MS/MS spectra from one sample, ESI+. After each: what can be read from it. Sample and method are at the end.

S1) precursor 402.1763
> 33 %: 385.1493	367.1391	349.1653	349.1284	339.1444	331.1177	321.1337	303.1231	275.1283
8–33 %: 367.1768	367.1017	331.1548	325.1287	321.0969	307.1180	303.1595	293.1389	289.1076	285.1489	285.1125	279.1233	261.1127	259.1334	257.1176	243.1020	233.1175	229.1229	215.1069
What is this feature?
Ion C18H28NO9+, likely [M+NH4]+ of C18H24O9; structure open. Confidence 0.97. Retention 279 s.
Peaks:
- 385.1493 C18H25O9+ (NH3 lost)
- 367.1391 C18H23O8+ (H2O + NH3 lost)
- 349.1284 C18H21O7+ (2 H2O + NH3 lost)
- 339.1444 C17H23O7+ (CH5NO2 lost)
- 331.1177 C18H19O6+ (H9NO3 lost)
- 325.1287 C16H21O7+ (C2H7NO2 lost)
- 321.1337 C17H21O6+ (CH7NO3 lost)
- 321.0969 C16H17O7+ (C2H11NO2 lost)
- 307.1180 C16H19O6+ (C2H9NO3 lost)
- 303.1231 C17H19O5+ (CH9NO4 lost)
- 293.1389 C16H21O5+
- 289.1076 C16H17O5+
- 285.1125 C17H17O4+
- 279.1233 C15H19O5+
- 275.1283 C16H19O4+
- 261.1127 C15H17O4+
- 259.1334 C16H19O3+
- 257.1176 C16H17O3+
- 243.1020 C15H15O3+
- 233.1175 C14H17O3+
- 229.1229 C15H17O2+
- 215.1069 C14H15O2+

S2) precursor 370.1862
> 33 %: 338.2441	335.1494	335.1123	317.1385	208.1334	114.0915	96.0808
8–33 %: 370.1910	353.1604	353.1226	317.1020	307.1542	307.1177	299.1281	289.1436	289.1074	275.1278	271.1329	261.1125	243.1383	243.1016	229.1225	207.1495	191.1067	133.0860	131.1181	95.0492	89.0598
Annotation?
Ion formula C18H28NO7+; adduct and structure open. Confidence 1.00. Retention 280 s.
Peaks:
- 353.1604 C18H25O7+ (NH3 lost)
- 335.1494 C18H23O6+ (H2O + NH3 lost)
- 317.1385 C18H21O5+ (2 H2O + NH3 lost)
- 307.1542 C17H23O5+ (CH5NO2 lost)
- 307.1177 C16H19O6+ (C2H9NO lost)
- 299.1281 C18H19O4+ (H9NO3 lost)
- 289.1436 C17H21O4+ (CH7NO3 lost)
- 289.1074 C16H17O5+ (C2H11NO2 lost)
- 275.1278 C16H19O4+ (C2H9NO3 lost)
- 271.1329 C17H19O3+ (CH9NO4 lost)
- 261.1125 C15H17O4+
- 243.1383 C16H19O2+
- 243.1016 C15H15O3+
- 229.1225 C15H17O2+
- 208.1334 C12H18NO2+
- 191.1067 C12H15O2+
- 133.0860 C6H13O3+
- 95.0492 C6H7O+
- 89.0598 C4H9O2+

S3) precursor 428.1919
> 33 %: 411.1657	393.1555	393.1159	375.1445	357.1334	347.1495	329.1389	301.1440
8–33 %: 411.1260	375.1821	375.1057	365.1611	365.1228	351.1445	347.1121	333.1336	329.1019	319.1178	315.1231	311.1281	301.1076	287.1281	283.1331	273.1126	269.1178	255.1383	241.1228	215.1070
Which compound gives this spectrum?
Ion C20H30NO9+, likely [M+NH4]+ of C20H26O9; structure open. Confidence 0.99. Retention 281 s.
Peaks:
- 411.1657 C20H27O9+ (NH3 lost)
- 393.1555 C20H25O8+ (H2O + NH3 lost)
- 375.1445 C20H23O7+ (2 H2O + NH3 lost)
- 365.1611 C19H25O7+ (CH5NO2 lost)
- 365.1228 C18H21O8+ (C2H9NO lost)
- 357.1334 C20H21O6+ (H9NO3 lost)
- 351.1445 C18H23O7+ (C2H7NO2 lost)
- 347.1495 C19H23O6+ (CH7NO3 lost)
- 347.1121 C18H19O7+ (C2H11NO2 lost)
- 333.1336 C18H21O6+ (C2H9NO3 lost)
- 329.1389 C19H21O5+ (CH9NO4 lost)
- 329.1019 C18H17O6+ (C2H13NO3 lost)
- 319.1178 C17H19O6+
- 315.1231 C18H19O5+
- 311.1281 C19H19O4+
- 301.1440 C18H21O4+
- 301.1076 C17H17O5+
- 287.1281 C17H19O4+
- 283.1331 C18H19O3+
- 269.1178 C17H17O3+
- 255.1383 C17H19O2+
- 215.1070 C14H15O2+

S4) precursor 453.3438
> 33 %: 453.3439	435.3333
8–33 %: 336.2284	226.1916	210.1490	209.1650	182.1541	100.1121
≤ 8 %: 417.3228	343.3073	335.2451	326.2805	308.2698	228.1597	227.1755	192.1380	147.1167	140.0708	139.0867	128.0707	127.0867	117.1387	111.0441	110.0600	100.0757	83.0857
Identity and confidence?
Ion formula C24H45N4O4+; adduct and structure open. Likely class: Lactams. Confidence 1.00. Retention 282 s.
Peaks:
- 453.3439 C24H45N4O4+ (precursor)
- 435.3333 C24H43N4O3+ (H2O lost)
- 417.3228 C24H41N4O2+ (2 H2O lost)
- 336.2284 C18H30N3O3+
- 326.2805 C18H36N3O2+
- 228.1597 C12H22NO3+
- 227.1755 C12H23N2O2+
- 226.1916 C12H24N3O+
- 210.1490 C12H20NO2+
- 209.1650 C12H21N2O+
- 182.1541 C11H20NO+
- 140.0708 C7H10NO2+
- 139.0867 C7H11N2O+
- 128.0707 C6H10NO2+
- 127.0867 C6H11N2O+
- 111.0441 C6H7O2+
- 100.1121 C6H14N+
- 83.0857 C6H11+

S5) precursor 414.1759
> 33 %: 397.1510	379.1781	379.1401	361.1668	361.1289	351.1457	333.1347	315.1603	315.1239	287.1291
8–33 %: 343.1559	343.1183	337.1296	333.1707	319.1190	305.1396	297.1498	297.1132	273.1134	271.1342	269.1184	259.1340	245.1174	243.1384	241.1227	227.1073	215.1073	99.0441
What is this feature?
Ion C19H28NO9+, likely [M+NH4]+ of C19H24O9; structure open. Confidence 0.97. Retention 282 s.
Peaks:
- 397.1510 C19H25O9+ (NH3 lost)
- 379.1401 C19H23O8+ (H2O + NH3 lost)
- 361.1289 C19H21O7+ (2 H2O + NH3 lost)
- 343.1183 C19H19O6+ (H9NO3 lost)
- 337.1296 C17H21O7+ (C2H7NO2 lost)
- 333.1347 C18H21O6+ (CH7NO3 lost)
- 319.1190 C17H19O6+ (C2H9NO3 lost)
- 315.1239 C18H19O5+ (CH9NO4 lost)
- 305.1396 C17H21O5+
- 297.1132 C18H17O4+
- 287.1291 C17H19O4+
- 273.1134 C16H17O4+
- 271.1342 C17H19O3+
- 269.1184 C17H17O3+
- 259.1340 C16H19O3+
- 245.1174 C15H17O3+
- 243.1384 C16H19O2+
- 241.1227 C16H17O2+
- 227.1073 C15H15O2+
- 215.1073 C14H15O2+
- 99.0441 C5H7O2+

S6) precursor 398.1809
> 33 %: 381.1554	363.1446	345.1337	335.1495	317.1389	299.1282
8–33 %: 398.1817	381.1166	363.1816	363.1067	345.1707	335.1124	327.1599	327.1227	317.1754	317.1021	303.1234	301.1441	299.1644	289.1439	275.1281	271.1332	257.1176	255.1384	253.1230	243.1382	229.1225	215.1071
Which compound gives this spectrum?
Ion C19H28NO8+, likely [M+NH4]+ of C19H24O8; structure open. Confidence 0.99. Retention 283 s.
Peaks:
- 398.1817 C19H28NO8+ (precursor)
- 381.1554 C19H25O8+ (NH3 lost)
- 363.1446 C19H23O7+ (H2O + NH3 lost)
- 345.1337 C19H21O6+ (2 H2O + NH3 lost)
- 335.1495 C18H23O6+ (CH5NO2 lost)
- 335.1124 C17H19O7+ (C2H9NO lost)
- 327.1227 C19H19O5+ (H9NO3 lost)
- 317.1389 C18H21O5+ (CH7NO3 lost)
- 317.1021 C17H17O6+ (C2H11NO2 lost)
- 303.1234 C17H19O5+ (C2H9NO3 lost)
- 301.1441 C18H21O4+ (CH7NO4 lost)
- 299.1282 C18H19O4+ (CH9NO4 lost)
- 289.1439 C17H21O4+
- 275.1281 C16H19O4+
- 271.1332 C17H19O3+
- 257.1176 C16H17O3+
- 255.1384 C17H19O2+
- 253.1230 C17H17O2+
- 243.1382 C16H19O2+
- 229.1225 C15H17O2+
- 215.1071 C14H15O2+

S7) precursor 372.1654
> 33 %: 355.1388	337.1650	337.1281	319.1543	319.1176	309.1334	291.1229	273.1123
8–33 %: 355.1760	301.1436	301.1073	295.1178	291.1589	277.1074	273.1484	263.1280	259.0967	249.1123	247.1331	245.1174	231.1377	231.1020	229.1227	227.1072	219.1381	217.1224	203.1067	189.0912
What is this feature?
Ion C17H26NO8+, likely [M+NH4]+ of C17H22O8; structure open. Confidence 0.96. Retention 284 s.
Peaks:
- 355.1388 C17H23O8+ (NH3 lost)
- 337.1281 C17H21O7+ (H2O + NH3 lost)
- 319.1176 C17H19O6+ (2 H2O + NH3 lost)
- 309.1334 C16H21O6+ (CH5NO2 lost)
- 301.1073 C17H17O5+ (H9NO3 lost)
- 295.1178 C15H19O6+ (C2H7NO2 lost)
- 291.1229 C16H19O5+ (CH7NO3 lost)
- 277.1074 C15H17O5+ (C2H9NO3 lost)
- 273.1123 C16H17O4+ (CH9NO4 lost)
- 263.1280 C15H19O4+
- 259.0967 C15H15O4+
- 249.1123 C14H17O4+
- 247.1331 C15H19O3+
- 245.1174 C15H17O3+
- 231.1377 C15H19O2+
- 231.1020 C14H15O3+
- 229.1227 C15H17O2+
- 227.1072 C15H15O2+
- 219.1381 C14H19O2+
- 217.1224 C14H17O2+
- 203.1067 C13H15O2+
- 189.0912 C12H13O2+

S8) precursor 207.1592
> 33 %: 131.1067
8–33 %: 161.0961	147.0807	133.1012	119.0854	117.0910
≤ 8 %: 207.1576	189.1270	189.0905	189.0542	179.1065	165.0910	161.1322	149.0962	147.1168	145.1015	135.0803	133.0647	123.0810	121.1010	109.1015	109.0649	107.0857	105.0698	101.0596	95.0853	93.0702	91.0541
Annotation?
Ion C10H23O4+, likely [M+H]+ of C10H22O4; structure open. Confidence 0.99. Retention 284 s.
Peaks:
- 207.1576 C10H23O4+ (precursor)
- 131.1067 C7H15O2+ (C3H8O2 lost)
- 119.0854 C9H11+ (CH12O4 lost)
- 117.0910 C6H13O2+ (C4H10O2 lost)
- 107.0857 C8H11+
- 105.0698 C8H9+
- 93.0702 C7H9+

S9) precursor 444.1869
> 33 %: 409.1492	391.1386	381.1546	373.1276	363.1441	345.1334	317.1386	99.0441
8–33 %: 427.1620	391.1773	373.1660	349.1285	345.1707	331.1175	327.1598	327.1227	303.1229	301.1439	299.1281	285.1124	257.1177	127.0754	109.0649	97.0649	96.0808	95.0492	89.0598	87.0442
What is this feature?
Ion formula C20H30NO10+; adduct and structure open. Confidence 1.00. Retention 285 s.
Peaks:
- 409.1492 C20H25O9+ (H2O + NH3 lost)
- 391.1386 C20H23O8+ (2 H2O + NH3 lost)
- 381.1546 C19H25O8+ (CH5NO2 lost)
- 373.1276 C20H21O7+ (H9NO3 lost)
- 363.1441 C19H23O7+ (CH7NO3 lost)
- 349.1285 C18H21O7+ (C2H9NO3 lost)
- 345.1334 C19H21O6+ (CH9NO4 lost)
- 331.1175 C18H19O6+
- 327.1227 C19H19O5+
- 317.1386 C18H21O5+
- 303.1229 C17H19O5+
- 301.1439 C18H21O4+
- 299.1281 C18H19O4+
- 285.1124 C17H17O4+
- 127.0754 C7H11O2+
- 109.0649 C7H9O+
- 99.0441 C5H7O2+
- 97.0649 C6H9O+
- 95.0492 C6H7O+
- 89.0598 C4H9O2+
- 87.0442 C4H7O2+

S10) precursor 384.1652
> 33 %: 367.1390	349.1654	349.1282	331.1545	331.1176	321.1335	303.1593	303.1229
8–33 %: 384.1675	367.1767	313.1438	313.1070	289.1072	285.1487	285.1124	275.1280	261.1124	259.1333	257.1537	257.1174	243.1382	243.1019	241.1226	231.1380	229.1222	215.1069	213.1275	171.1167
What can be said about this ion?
Ion C18H26NO8+, likely [M+NH4]+ of C18H22O8; structure open. Confidence 0.97. Retention 285 s.
Peaks:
- 384.1675 C18H26NO8+ (precursor)
- 367.1390 C18H23O8+ (NH3 lost)
- 349.1282 C18H21O7+ (H2O + NH3 lost)
- 331.1176 C18H19O6+ (2 H2O + NH3 lost)
- 321.1335 C17H21O6+ (CH5NO2 lost)
- 313.1070 C18H17O5+ (H9NO3 lost)
- 303.1229 C17H19O5+ (CH7NO3 lost)
- 289.1072 C16H17O5+ (C2H9NO3 lost)
- 285.1124 C17H17O4+ (CH9NO4 lost)
- 275.1280 C16H19O4+
- 261.1124 C15H17O4+
- 259.1333 C16H19O3+
- 257.1537 C17H21O2+
- 257.1174 C16H17O3+
- 243.1382 C16H19O2+
- 243.1019 C15H15O3+
- 241.1226 C16H17O2+
- 231.1380 C15H19O2+
- 229.1222 C15H17O2+
- 215.1069 C14H15O2+
- 213.1275 C15H17O+
- 171.1167 C13H15+

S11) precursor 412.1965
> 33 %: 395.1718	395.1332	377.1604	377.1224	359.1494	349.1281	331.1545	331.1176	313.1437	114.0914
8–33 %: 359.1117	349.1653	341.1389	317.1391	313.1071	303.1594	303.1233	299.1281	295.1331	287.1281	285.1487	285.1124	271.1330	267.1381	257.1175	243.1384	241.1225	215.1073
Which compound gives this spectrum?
Ion formula C20H30NO8+; adduct and structure open. Confidence 1.00. Retention 286 s.
Peaks:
- 395.1718 C20H27O8+ (NH3 lost)
- 377.1604 C20H25O7+ (H2O + NH3 lost)
- 359.1494 C20H23O6+ (2 H2O + NH3 lost)
- 349.1653 C19H25O6+ (CH5NO2 lost)
- 349.1281 C18H21O7+ (C2H9NO lost)
- 341.1389 C20H21O5+ (H9NO3 lost)
- 331.1545 C19H23O5+ (CH7NO3 lost)
- 331.1176 C18H19O6+ (C2H11NO2 lost)
- 317.1391 C18H21O5+ (C2H9NO3 lost)
- 313.1437 C19H21O4+ (CH9NO4 lost)
- 313.1071 C18H17O5+ (C2H13NO3 lost)
- 303.1594 C18H23O4+
- 303.1233 C17H19O5+
- 299.1281 C18H19O4+
- 295.1331 C19H19O3+
- 287.1281 C17H19O4+
- 285.1487 C18H21O3+
- 285.1124 C17H17O4+
- 271.1330 C17H19O3+
- 267.1381 C18H19O2+
- 243.1384 C16H19O2+
- 215.1073 C14H15O2+

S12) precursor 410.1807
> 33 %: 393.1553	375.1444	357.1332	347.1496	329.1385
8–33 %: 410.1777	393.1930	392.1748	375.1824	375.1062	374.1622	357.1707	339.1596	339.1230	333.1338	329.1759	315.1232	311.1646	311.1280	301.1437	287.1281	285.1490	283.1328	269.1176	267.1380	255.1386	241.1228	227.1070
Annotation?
Ion C20H28NO8+, likely [M+NH4]+ of C20H24O8; structure open. Confidence 0.93. Retention 286 s.
Peaks:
- 410.1777 C20H28NO8+ (precursor)
- 393.1553 C20H25O8+ (NH3 lost)
- 375.1444 C20H23O7+ (H2O + NH3 lost)
- 357.1332 C20H21O6+ (2 H2O + NH3 lost)
- 347.1496 C19H23O6+ (CH5NO2 lost)
- 339.1230 C20H19O5+ (H9NO3 lost)
- 333.1338 C18H21O6+ (C2H7NO2 lost)
- 329.1385 C19H21O5+ (CH7NO3 lost)
- 315.1232 C18H19O5+ (C2H9NO3 lost)
- 311.1280 C19H19O4+ (CH9NO4 lost)
- 301.1437 C18H21O4+
- 287.1281 C17H19O4+
- 285.1490 C18H21O3+
- 283.1328 C18H19O3+
- 269.1176 C17H17O3+
- 267.1380 C18H19O2+
- 255.1386 C17H19O2+
- 241.1228 C16H17O2+
- 227.1070 C15H15O2+

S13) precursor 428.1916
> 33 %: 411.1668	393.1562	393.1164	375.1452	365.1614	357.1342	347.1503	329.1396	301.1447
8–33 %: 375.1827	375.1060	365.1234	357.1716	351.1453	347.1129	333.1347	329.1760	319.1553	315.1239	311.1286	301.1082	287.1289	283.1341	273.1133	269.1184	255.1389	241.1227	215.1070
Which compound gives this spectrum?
Ion C20H30NO9+, likely [M+NH4]+ of C20H26O9; structure open. Confidence 0.99. Retention 287 s.
Peaks:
- 411.1668 C20H27O9+ (NH3 lost)
- 393.1562 C20H25O8+ (H2O + NH3 lost)
- 375.1452 C20H23O7+ (2 H2O + NH3 lost)
- 365.1234 C18H21O8+ (C2H9NO lost)
- 357.1342 C20H21O6+ (H9NO3 lost)
- 351.1453 C18H23O7+ (C2H7NO2 lost)
- 347.1503 C19H23O6+ (CH7NO3 lost)
- 347.1129 C18H19O7+ (C2H11NO2 lost)
- 333.1347 C18H21O6+ (C2H9NO3 lost)
- 329.1396 C19H21O5+ (CH9NO4 lost)
- 319.1553 C18H23O5+
- 315.1239 C18H19O5+
- 311.1286 C19H19O4+
- 301.1447 C18H21O4+
- 301.1082 C17H17O5+
- 287.1289 C17H19O4+
- 283.1341 C18H19O3+
- 269.1184 C17H17O3+
- 255.1389 C17H19O2+
- 215.1070 C14H15O2+

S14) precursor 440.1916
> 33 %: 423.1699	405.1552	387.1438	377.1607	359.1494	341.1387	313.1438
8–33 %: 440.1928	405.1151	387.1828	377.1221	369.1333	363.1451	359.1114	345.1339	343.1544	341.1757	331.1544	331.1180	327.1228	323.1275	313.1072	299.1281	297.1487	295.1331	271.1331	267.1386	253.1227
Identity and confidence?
Ion C21H30NO9+, likely [M+NH4]+ of C21H26O9; structure open. Confidence 0.96. Retention 287 s.
Peaks:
- 440.1928 C21H30NO9+ (precursor)
- 405.1552 C21H25O8+ (H2O + NH3 lost)
- 387.1438 C21H23O7+ (2 H2O + NH3 lost)
- 377.1607 C20H25O7+ (CH5NO2 lost)
- 377.1221 C19H21O8+ (C2H9NO lost)
- 369.1333 C21H21O6+ (H9NO3 lost)
- 363.1451 C19H23O7+ (C2H7NO2 lost)
- 359.1494 C20H23O6+ (CH7NO3 lost)
- 359.1114 C19H19O7+ (C2H11NO2 lost)
- 345.1339 C19H21O6+ (C2H9NO3 lost)
- 343.1544 C20H23O5+ (CH7NO4 lost)
- 341.1387 C20H21O5+ (CH9NO4 lost)
- 331.1544 C19H23O5+
- 331.1180 C18H19O6+
- 327.1228 C19H19O5+
- 323.1275 C20H19O4+
- 313.1438 C19H21O4+
- 313.1072 C18H17O5+
- 299.1281 C18H19O4+
- 297.1487 C19H21O3+
- 295.1331 C19H19O3+
- 271.1331 C17H19O3+
- 267.1386 C18H19O2+

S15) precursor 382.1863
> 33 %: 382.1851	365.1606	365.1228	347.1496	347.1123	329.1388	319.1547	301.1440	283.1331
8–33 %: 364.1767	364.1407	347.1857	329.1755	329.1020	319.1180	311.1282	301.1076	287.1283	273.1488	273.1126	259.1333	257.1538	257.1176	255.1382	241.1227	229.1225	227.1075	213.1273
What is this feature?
Ion formula C19H28NO7+; adduct and structure open. Confidence 1.00. Retention 287 s.
Peaks:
- 382.1851 C19H28NO7+ (precursor)
- 365.1606 C19H25O7+ (NH3 lost)
- 364.1767 C19H26NO6+ (H2O lost)
- 347.1496 C19H23O6+ (H2O + NH3 lost)
- 329.1388 C19H21O5+ (2 H2O + NH3 lost)
- 319.1547 C18H23O5+ (CH5NO2 lost)
- 319.1180 C17H19O6+ (C2H9NO lost)
- 311.1282 C19H19O4+ (H9NO3 lost)
- 301.1440 C18H21O4+ (CH7NO3 lost)
- 301.1076 C17H17O5+ (C2H11NO2 lost)
- 287.1283 C17H19O4+ (C2H9NO3 lost)
- 283.1331 C18H19O3+ (CH9NO4 lost)
- 273.1488 C17H21O3+
- 273.1126 C16H17O4+
- 259.1333 C16H19O3+
- 257.1538 C17H21O2+
- 257.1176 C16H17O3+
- 255.1382 C17H19O2+
- 241.1227 C16H17O2+
- 229.1225 C15H17O2+
- 213.1273 C15H17O+

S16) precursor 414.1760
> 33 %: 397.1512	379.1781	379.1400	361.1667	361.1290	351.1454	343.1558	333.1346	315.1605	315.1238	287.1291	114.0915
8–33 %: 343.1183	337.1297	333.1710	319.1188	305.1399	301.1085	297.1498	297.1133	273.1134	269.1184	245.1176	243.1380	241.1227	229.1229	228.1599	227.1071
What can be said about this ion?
Ion formula C19H28NO9+; adduct and structure open. Confidence 1.00. Retention 288 s.
Peaks:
- 397.1512 C19H25O9+ (NH3 lost)
- 379.1400 C19H23O8+ (H2O + NH3 lost)
- 361.1290 C19H21O7+ (2 H2O + NH3 lost)
- 351.1454 C18H23O7+ (CH5NO2 lost)
- 343.1183 C19H19O6+ (H9NO3 lost)
- 337.1297 C17H21O7+ (C2H7NO2 lost)
- 333.1346 C18H21O6+ (CH7NO3 lost)
- 319.1188 C17H19O6+ (C2H9NO3 lost)
- 315.1238 C18H19O5+ (CH9NO4 lost)
- 301.1085 C17H17O5+
- 297.1133 C18H17O4+
- 287.1291 C17H19O4+
- 273.1134 C16H17O4+
- 269.1184 C17H17O3+
- 245.1176 C15H17O3+
- 243.1380 C16H19O2+
- 241.1227 C16H17O2+
- 229.1229 C15H17O2+
- 228.1599 C12H22NO3+
- 227.1071 C15H15O2+

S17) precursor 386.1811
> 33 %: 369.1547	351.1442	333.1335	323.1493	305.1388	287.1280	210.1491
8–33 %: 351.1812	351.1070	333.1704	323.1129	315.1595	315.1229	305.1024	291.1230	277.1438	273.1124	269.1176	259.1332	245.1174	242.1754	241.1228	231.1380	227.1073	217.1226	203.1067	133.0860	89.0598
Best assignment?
Ion formula C18H28NO8+; adduct and structure open. Confidence 1.00. Retention 288 s.
Peaks:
- 369.1547 C18H25O8+ (NH3 lost)
- 351.1442 C18H23O7+ (H2O + NH3 lost)
- 333.1335 C18H21O6+ (2 H2O + NH3 lost)
- 323.1493 C17H23O6+ (CH5NO2 lost)
- 323.1129 C16H19O7+ (C2H9NO lost)
- 315.1229 C18H19O5+ (H9NO3 lost)
- 305.1388 C17H21O5+ (CH7NO3 lost)
- 305.1024 C16H17O6+ (C2H11NO2 lost)
- 291.1230 C16H19O5+ (C2H9NO3 lost)
- 287.1280 C17H19O4+ (CH9NO4 lost)
- 277.1438 C16H21O4+
- 273.1124 C16H17O4+
- 269.1176 C17H17O3+
- 259.1332 C16H19O3+
- 245.1174 C15H17O3+
- 242.1754 C13H24NO3+
- 241.1228 C16H17O2+
- 231.1380 C15H19O2+
- 227.1073 C15H15O2+
- 217.1226 C14H17O2+
- 210.1491 C12H20NO2+
- 203.1067 C13H15O2+
- 133.0860 C6H13O3+
- 89.0598 C4H9O2+

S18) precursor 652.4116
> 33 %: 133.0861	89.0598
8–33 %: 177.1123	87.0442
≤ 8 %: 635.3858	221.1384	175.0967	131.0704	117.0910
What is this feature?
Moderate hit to HO-PEG14-OH, C(COCCOCCOCCOCCOCCOCCOCCOCCOCCOCCOCCOCCO)OCCO; C28H58O15 as [M+NH4]+. The formula is firmer than the structure. Retention 289 s.
Peaks:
- 635.3858 C28H59O15+ (NH3 lost)
- 221.1384 C10H21O5+
- 177.1123 C8H17O4+
- 175.0967 C8H15O4+
- 133.0861 C6H13O3+
- 131.0704 C6H11O3+
- 117.0910 C6H13O2+
- 89.0598 C4H9O2+
- 87.0442 C4H7O2+

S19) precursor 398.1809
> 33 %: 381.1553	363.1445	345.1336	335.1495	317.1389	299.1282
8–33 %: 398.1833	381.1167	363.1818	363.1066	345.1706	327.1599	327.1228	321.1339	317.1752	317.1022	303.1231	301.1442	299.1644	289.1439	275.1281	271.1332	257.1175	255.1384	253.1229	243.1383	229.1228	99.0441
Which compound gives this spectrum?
Ion C19H28NO8+, likely [M+NH4]+ of C19H24O8; structure open. Confidence 0.99. Retention 289 s.
Peaks:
- 398.1833 C19H28NO8+ (precursor)
- 381.1553 C19H25O8+ (NH3 lost)
- 363.1445 C19H23O7+ (H2O + NH3 lost)
- 345.1336 C19H21O6+ (2 H2O + NH3 lost)
- 335.1495 C18H23O6+ (CH5NO2 lost)
- 327.1228 C19H19O5+ (H9NO3 lost)
- 321.1339 C17H21O6+ (C2H7NO2 lost)
- 317.1389 C18H21O5+ (CH7NO3 lost)
- 317.1022 C17H17O6+ (C2H11NO2 lost)
- 303.1231 C17H19O5+ (C2H9NO3 lost)
- 301.1442 C18H21O4+ (CH7NO4 lost)
- 299.1282 C18H19O4+ (CH9NO4 lost)
- 289.1439 C17H21O4+
- 275.1281 C16H19O4+
- 271.1332 C17H19O3+
- 257.1175 C16H17O3+
- 255.1384 C17H19O2+
- 253.1229 C17H17O2+
- 243.1383 C16H19O2+
- 229.1228 C15H17O2+
- 99.0441 C5H7O2+

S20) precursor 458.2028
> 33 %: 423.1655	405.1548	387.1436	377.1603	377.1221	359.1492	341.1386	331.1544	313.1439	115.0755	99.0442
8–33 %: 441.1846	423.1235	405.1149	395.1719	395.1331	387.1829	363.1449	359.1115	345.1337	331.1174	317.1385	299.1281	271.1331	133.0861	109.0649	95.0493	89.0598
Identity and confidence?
Ion C21H32NO10+, likely [M+NH4]+ of C21H28O10; structure open. Confidence 0.94. Retention 290 s.
Peaks:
- 423.1655 C21H27O9+ (H2O + NH3 lost)
- 405.1548 C21H25O8+ (2 H2O + NH3 lost)
- 395.1719 C20H27O8+ (CH5NO2 lost)
- 395.1331 C19H23O9+ (C2H9NO lost)
- 387.1436 C21H23O7+ (H9NO3 lost)
- 377.1603 C20H25O7+ (CH7NO3 lost)
- 377.1221 C19H21O8+ (C2H11NO2 lost)
- 363.1449 C19H23O7+ (C2H9NO3 lost)
- 359.1492 C20H23O6+ (CH9NO4 lost)
- 359.1115 C19H19O7+ (C2H13NO3 lost)
- 345.1337 C19H21O6+
- 341.1386 C20H21O5+
- 331.1544 C19H23O5+
- 331.1174 C18H19O6+
- 317.1385 C18H21O5+
- 313.1439 C19H21O4+
- 299.1281 C18H19O4+
- 133.0861 C6H13O3+
- 115.0755 C6H11O2+
- 109.0649 C7H9O+
- 99.0442 C5H7O2+
- 95.0493 C6H7O+
- 89.0598 C4H9O2+

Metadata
Source given for the study: environmental samples
Acquired on: Q Exactive
Study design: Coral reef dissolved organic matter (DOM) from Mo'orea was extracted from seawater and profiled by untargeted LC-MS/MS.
Material: seawater DOM (PPL extract)
Method: Q Exactive LC-MS/MS, PPL extract
Setting: coral reef, Mo'orea
Study: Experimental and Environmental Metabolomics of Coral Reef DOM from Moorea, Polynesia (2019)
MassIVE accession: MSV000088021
